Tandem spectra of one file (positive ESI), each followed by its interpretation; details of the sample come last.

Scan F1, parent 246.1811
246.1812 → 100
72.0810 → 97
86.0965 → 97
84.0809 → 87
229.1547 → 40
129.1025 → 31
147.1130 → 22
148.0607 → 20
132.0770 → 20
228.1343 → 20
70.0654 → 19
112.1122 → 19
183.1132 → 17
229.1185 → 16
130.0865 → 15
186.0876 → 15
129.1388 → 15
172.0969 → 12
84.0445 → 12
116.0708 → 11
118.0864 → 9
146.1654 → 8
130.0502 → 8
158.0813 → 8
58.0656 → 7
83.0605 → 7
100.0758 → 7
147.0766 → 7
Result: Likely formula C11H23N3O3 ([M+H]+, ion C11H24N3O3+). Likely class: Carboxylic acids and derivatives. Confidence 0.99. tR 16 s.
Possible structures for C11H23N3O3 [M+H]+ (probability): N8-succinylspermidine, NCCCNCCCCNC(=O)CCC(=O)O: 45%; none of these: 55%

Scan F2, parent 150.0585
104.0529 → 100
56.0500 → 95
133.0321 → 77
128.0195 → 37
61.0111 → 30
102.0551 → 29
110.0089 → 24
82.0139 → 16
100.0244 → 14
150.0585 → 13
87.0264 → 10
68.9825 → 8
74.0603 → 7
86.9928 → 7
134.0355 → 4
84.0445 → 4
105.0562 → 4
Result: [M+H]+, C5H11NO2S, CSCCC(N)C(=O)O, Methionine [level 2]. Belongs to Organic acids and derivatives > Carboxylic acids and derivatives. tR 17 s.

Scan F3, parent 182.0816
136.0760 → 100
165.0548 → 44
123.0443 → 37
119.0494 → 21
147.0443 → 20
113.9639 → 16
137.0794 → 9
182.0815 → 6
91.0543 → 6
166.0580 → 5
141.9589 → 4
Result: [M+H]+ of Tyrosine (C9H11NO3); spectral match. NC(Cc1ccc(O)cc1)C(=O)O Regioisomers cannot be ruled out by MS2. Class: Carboxylic acids and derivatives. tR 17 s.

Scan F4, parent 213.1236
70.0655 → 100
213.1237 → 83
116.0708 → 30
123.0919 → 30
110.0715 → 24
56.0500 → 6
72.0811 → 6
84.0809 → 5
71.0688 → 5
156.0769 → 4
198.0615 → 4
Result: Likely formula C10H16N2O3 ([M+H]+, ion C10H17N2O3+). Likely class: Carboxylic acids and derivatives. Confidence 0.94. tR 18 s.
Possible structures for C10H16N2O3 [M+H]+ (probability): Pro-Pro, O=C(O)C1CCCN1C(=O)C1CCCN1: 41%; none of these: 59%

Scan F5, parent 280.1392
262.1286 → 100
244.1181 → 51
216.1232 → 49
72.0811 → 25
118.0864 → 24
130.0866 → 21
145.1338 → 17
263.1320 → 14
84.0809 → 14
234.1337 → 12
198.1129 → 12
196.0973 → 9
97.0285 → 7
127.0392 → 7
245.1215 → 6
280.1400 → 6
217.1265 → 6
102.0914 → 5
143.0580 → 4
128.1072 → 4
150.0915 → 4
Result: Level 3: related to the [M+H]+ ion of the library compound, CC(C)(C)C(N)C(=O)OCC(=O)C(O)C(O)C(O)CO, with -CH2 (-14.0157 Da). Likely C11H21NO7, observed as [M+H]+. Treat the relationship as a lead only. tR 19 s.

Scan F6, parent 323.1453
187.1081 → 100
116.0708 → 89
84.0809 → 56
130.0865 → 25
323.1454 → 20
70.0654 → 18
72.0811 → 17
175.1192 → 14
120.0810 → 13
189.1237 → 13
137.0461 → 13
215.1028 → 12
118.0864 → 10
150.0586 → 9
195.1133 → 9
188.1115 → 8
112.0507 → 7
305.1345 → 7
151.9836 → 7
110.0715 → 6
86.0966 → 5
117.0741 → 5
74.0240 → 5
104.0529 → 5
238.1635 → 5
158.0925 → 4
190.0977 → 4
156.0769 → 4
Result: Tentative composition C12H23N2O8+. This ion alone may not settle the call. Confidence 0.90. tR 19 s.

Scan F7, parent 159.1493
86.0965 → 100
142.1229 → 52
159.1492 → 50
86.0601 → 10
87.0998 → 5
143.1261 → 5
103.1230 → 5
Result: [M+H]+ of C3:0 Cadaverine (C8H18N2O); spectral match. CCC(=O)NCCCCCN. tR 20 s.

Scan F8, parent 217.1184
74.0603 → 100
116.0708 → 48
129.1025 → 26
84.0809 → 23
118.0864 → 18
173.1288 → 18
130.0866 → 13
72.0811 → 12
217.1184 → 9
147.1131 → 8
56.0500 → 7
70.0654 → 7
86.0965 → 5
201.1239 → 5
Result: Formula C9H16N2O4, ion [M+H]+. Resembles H-thr-pro-oh (CC(O)C(N)C(=O)N1CCCC1C(=O)O) but not peak for peak; possibly an isomer. Class: Organic acids and derivatives / Carboxylic acids and derivatives. tR 21 s.

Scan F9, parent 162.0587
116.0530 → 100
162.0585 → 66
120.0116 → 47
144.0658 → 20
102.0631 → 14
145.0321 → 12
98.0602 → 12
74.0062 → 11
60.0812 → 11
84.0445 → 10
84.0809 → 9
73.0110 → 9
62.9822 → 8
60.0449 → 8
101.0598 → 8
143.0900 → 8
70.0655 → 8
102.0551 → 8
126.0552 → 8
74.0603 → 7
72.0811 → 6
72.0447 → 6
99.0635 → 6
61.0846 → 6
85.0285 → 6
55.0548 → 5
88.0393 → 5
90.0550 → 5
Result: Likely formula C6H11NO2S ([M+H]+, ion C6H12NO2S+). Likely class: Carboxylic acids and derivatives. Confidence 0.83. tR 21 s.
Possible structures for C6H11NO2S [M+H]+ (probability): S-allyl-L-cysteine, C=CCSCC(N)C(=O)O: 31%; 6-methylthiomorpholine-3-carboxylic acid, CC1CNC(C(=O)O)CS1: 4%; none of these: 65%

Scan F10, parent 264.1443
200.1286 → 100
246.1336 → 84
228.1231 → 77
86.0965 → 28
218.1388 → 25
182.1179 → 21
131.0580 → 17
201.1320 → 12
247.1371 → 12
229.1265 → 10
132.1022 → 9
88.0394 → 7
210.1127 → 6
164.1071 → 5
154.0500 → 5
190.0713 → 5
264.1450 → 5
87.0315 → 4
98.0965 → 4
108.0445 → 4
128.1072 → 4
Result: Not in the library, but it fragments like a known compound (CC(C)CC(NC(C=O)C(O)C(O)C(O)CO)C(=O)O) offset by -30.0106 = -CH2O. Ion C11H22NO6+, neutral C11H21NO6. The formula is firmer than the structure. tR 23 s.

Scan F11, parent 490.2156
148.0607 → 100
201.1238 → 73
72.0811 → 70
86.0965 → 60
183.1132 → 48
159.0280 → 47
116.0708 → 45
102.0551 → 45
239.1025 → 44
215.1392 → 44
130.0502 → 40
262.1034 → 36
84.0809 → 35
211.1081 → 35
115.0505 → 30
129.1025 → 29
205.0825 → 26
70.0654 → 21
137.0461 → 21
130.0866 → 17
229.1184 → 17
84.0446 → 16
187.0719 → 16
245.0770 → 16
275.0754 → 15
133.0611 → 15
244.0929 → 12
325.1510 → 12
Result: Likely formula C19H31N5O10 ([M+H]+, ion C19H32N5O10+). Likely class: Polypeptides. Confidence 0.95. tR 25 s.
Possible structures for C19H31N5O10 [M+H]+ (probability): CC(C)C(NC(=O)C(N)CCC(=O)O)C(=O)NCC(=O)NCC(=O)NC(CCC(=O)O)C(=O)O (in silico): 18%; none of these: 82%

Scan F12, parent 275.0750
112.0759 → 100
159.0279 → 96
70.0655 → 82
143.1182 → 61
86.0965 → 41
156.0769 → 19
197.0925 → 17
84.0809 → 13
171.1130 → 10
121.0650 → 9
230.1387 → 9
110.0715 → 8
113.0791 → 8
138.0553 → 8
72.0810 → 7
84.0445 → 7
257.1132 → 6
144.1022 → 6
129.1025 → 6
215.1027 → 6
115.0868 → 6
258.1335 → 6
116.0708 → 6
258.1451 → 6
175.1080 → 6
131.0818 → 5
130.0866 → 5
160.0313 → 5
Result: Likely formula C10H12N4O4 ([M+Na]+, ion C10H12N4NaO4+). Confidence 0.91. tR 25 s.
Possible structures for C10H12N4O4 [M+Na]+ (probability): Deoxyinosine, O=c1[nH]cnc2c1ncn2C1CC(O)C(CO)O1: 27%; none of these: 73%

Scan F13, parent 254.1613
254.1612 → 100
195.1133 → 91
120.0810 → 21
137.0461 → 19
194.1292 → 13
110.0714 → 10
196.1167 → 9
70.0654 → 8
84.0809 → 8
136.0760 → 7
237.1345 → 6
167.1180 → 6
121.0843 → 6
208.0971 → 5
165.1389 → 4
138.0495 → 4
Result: Ion formula C11H20N5O2+; adduct and structure open. Likely class: Carboxylic acids and derivatives. Confidence 1.00. tR 26 s.

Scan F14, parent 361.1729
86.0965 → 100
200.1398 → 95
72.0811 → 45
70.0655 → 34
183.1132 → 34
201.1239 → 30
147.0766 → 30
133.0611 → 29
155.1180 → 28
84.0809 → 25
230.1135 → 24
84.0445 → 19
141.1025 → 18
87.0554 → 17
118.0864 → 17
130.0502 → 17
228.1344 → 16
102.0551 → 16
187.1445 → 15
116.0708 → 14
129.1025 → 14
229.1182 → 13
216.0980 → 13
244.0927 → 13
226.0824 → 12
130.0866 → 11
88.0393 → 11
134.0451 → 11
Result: Likely formula C14H24N4O7 ([M+H]+, ion C14H25N4O7+). Confidence 0.98. tR 26 s.

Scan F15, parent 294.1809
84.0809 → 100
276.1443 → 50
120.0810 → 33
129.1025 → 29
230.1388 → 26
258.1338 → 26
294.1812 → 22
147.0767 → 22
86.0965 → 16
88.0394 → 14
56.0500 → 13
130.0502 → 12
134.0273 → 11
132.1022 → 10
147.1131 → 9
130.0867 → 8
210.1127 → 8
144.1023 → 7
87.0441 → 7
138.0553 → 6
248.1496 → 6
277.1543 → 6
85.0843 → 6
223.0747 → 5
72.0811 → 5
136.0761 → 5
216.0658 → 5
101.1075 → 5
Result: Likely formula C15H23N3O3 ([M+H]+, ion C15H24N3O3+). Likely class: Carboxylic acids and derivatives. Confidence 0.95. tR 27 s.
Possible structures for C15H23N3O3 [M+H]+ (probability): Lysylphenylalanine, NCCCCC(N)C(=O)NC(Cc1ccccc1)C(=O)O: 47%; phenylalanyllysine, NCCCCC(NC(=O)C(N)Cc1ccccc1)C(=O)O: 11%; none of these: 42%

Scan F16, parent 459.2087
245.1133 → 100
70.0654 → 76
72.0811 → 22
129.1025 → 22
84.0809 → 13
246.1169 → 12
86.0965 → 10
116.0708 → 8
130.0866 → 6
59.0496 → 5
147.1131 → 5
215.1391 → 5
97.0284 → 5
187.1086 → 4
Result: Ion formula C19H31N4O9+; adduct and structure open. Likely class: Polypeptides. Confidence 1.00. tR 27 s.

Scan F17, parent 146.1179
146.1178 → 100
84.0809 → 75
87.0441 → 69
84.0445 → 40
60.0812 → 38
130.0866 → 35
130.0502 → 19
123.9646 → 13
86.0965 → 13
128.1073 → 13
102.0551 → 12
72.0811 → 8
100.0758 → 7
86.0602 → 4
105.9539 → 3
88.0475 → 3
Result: Ion formula C7H16NO2+; adduct and structure open. Confidence 1.00. tR 28 s.

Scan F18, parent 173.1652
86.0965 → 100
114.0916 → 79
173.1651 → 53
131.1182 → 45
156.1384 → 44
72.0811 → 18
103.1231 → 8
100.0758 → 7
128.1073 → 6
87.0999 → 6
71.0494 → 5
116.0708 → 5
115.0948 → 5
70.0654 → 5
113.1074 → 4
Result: Likely formula C9H20N2O ([M+H]+, ion C9H21N2O+). Likely class: Carboximidic acids and derivatives. Confidence 0.99. tR 29 s.
Possible structures for C9H20N2O [M+H]+ (probability): N-(5-aminopentyl)butanamide, CCCC(=O)NCCCCCN (in silico): 10%; N-(5-aminopentyl)-2-methylpropanamide, CC(C)C(=O)NCCCCCN: 9%; none of these: 81%

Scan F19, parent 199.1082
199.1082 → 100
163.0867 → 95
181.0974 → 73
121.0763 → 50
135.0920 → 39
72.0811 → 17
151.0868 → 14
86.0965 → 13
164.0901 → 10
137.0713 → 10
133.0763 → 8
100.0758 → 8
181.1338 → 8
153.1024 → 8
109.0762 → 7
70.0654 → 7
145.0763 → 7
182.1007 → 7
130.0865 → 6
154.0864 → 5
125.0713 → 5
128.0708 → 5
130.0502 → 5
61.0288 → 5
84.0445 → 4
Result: Ion formula C9H15N2O3+; adduct and structure open. Confidence 0.99. tR 30 s.

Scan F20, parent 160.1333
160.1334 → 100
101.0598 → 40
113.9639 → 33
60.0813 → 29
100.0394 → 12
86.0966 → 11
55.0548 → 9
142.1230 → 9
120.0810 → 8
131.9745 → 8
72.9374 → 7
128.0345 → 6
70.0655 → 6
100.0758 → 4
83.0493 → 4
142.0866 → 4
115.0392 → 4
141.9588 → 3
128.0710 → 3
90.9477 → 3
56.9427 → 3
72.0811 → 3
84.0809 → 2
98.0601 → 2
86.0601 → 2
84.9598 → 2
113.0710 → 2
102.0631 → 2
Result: Ion formula C8H18NO2+; adduct and structure open. Confidence 0.99. tR 30 s.

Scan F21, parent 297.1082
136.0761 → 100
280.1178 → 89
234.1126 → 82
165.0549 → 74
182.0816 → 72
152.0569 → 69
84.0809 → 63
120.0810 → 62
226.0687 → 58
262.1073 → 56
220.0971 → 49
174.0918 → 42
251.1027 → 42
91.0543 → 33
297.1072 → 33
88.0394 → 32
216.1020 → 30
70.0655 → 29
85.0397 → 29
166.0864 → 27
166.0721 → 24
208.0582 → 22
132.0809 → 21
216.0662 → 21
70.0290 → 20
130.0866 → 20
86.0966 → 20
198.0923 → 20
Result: Likely formula C13H16N2O6 ([M+H]+, ion C13H17N2O6+). Confidence 0.95. tR 31 s.
Possible structures for C13H16N2O6 [M+H]+ (probability): Aspartyltyrosine, NC(CC(=O)O)C(=O)NC(Cc1ccc(O)cc1)C(=O)O: 20%; NC(CC(=O)NC(Cc1ccc(O)cc1)C(=O)O)C(=O)O: 20%; none of these: 60%

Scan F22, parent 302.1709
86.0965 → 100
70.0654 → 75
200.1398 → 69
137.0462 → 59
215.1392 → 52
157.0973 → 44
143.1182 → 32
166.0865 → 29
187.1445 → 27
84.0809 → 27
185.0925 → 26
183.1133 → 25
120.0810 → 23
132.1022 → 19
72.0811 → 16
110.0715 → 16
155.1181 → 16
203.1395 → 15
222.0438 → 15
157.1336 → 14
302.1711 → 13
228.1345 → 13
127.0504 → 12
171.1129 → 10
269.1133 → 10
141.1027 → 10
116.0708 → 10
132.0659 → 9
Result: Likely formula C13H23N3O5 ([M+H]+, ion C13H24N3O5+). Confidence 0.95. tR 31 s.
Possible structures for C13H23N3O5 [M+H]+ (probability): Ser-Pro-Val, CC(C)C(NC(=O)C1CCCN1C(=O)C(N)CO)C(=O)O: 9%; Pro-Ser-Val, CC(C)C(NC(=O)C(CO)NC(=O)C1CCCN1)C(=O)O: 5%; none of these: 86%

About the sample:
Sample origin: Homo sapiens
Instrument: Q Exactive
Preparation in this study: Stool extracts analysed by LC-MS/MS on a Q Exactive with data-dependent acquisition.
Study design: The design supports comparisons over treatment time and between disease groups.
Run details: clinical group: ulcerative colitis; material: feces; time: week 14
Dataset: Untargeted Metabolomics Samples UCSD
MassIVE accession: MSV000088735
